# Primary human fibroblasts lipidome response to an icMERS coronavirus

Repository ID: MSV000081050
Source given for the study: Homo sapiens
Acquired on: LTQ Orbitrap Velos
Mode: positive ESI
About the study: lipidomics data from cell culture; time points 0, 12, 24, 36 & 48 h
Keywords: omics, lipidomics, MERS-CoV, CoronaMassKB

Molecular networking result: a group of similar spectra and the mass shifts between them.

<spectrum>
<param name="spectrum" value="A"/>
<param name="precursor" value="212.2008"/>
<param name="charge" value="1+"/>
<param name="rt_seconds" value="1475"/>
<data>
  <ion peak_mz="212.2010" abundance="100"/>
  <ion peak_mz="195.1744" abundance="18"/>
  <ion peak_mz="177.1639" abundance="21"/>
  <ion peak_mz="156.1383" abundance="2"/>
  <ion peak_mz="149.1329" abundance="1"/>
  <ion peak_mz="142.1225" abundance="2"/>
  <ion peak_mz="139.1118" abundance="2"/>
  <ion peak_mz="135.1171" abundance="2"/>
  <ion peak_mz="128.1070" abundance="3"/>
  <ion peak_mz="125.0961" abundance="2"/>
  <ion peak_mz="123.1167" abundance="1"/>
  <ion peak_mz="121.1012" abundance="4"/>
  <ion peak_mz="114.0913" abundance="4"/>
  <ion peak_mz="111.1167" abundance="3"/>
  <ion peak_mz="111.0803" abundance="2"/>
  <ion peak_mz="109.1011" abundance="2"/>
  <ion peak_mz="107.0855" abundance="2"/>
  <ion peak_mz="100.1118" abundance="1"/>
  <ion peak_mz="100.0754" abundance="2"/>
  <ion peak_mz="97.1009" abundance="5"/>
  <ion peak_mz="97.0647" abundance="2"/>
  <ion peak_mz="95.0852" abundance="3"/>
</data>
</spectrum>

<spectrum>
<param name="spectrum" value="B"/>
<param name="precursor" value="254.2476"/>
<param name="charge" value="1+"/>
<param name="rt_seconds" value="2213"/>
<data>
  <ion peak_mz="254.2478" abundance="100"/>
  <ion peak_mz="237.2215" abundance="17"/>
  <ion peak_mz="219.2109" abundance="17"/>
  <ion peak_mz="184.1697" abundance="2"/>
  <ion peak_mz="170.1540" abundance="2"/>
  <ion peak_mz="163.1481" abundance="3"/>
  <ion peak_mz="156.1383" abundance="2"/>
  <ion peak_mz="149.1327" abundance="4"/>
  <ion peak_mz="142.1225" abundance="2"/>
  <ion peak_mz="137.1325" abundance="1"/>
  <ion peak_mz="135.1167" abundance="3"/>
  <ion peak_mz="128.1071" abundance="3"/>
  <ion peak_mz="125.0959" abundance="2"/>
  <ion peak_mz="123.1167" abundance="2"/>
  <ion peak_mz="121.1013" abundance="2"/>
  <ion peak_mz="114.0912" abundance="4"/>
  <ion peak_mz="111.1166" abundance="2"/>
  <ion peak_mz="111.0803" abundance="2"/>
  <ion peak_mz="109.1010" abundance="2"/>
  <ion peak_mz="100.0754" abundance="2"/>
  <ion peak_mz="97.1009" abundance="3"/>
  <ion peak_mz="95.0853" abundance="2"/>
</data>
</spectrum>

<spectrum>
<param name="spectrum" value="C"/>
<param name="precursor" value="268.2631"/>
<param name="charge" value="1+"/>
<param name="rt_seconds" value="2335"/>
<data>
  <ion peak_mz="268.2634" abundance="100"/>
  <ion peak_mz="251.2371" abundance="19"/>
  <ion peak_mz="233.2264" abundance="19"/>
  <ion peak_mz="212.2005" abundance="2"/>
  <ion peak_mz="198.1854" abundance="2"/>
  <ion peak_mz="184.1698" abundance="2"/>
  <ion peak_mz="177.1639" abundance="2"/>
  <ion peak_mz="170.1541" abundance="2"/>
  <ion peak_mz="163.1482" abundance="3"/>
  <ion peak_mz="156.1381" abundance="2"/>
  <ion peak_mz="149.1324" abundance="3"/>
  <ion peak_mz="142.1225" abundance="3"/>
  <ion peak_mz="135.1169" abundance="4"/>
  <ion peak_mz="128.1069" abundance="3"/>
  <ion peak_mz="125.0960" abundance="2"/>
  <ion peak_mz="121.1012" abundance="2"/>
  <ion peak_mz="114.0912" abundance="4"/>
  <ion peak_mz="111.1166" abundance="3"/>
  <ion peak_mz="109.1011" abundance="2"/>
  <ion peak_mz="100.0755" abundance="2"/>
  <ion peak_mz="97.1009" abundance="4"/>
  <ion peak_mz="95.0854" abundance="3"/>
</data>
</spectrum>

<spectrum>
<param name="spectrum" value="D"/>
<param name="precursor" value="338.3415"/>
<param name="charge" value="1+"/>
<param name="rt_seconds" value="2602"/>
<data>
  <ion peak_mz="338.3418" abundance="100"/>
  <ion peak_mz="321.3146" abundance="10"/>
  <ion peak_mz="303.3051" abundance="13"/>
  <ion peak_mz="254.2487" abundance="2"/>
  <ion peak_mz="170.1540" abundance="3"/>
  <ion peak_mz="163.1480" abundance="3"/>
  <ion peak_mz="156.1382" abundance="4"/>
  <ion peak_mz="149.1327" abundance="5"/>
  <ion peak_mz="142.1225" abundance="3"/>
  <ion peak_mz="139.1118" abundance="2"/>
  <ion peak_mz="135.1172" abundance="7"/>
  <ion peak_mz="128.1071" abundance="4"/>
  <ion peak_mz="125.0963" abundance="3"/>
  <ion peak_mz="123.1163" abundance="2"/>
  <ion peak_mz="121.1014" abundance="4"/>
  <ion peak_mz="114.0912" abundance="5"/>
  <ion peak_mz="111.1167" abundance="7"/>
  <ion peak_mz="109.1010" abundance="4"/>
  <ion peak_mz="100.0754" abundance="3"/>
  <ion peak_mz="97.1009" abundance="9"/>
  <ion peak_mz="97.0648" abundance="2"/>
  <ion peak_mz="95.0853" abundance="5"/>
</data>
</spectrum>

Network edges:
C vs B: delta m/z 14.0155, +CH2
B vs A: delta m/z 42.0468, +C3H6
D vs C: delta m/z 70.0784, +C5H10

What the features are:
B: Fragments: 237.2215 C16H29O+, 219.2109 C16H27+. C16H32NO+; most likely C16H31NO as [M+H]+. No structure assigned. Class: Fatty Acyls. (p = 0.91)
C: Fragment formulas: 251.2371 C17H31O+, 233.2264 C17H29+. Composition C17H34NO+; not identified further. (p = 0.97)
A: Level 3: related to the [M+H]+ ion of delta-Tridecalactone, CCCCCCCCC1CCCC(=O)O1, with +HN -O (-0.9840 Da). Ion C13H26NO+, neutral C13H25NO. Reads as O replaced by NH (such as acid to amide). The link is tentative.
D: C22H44NO+; most likely C22H43NO as [M+H]+. No structure assigned. Class: Fatty Acyls.
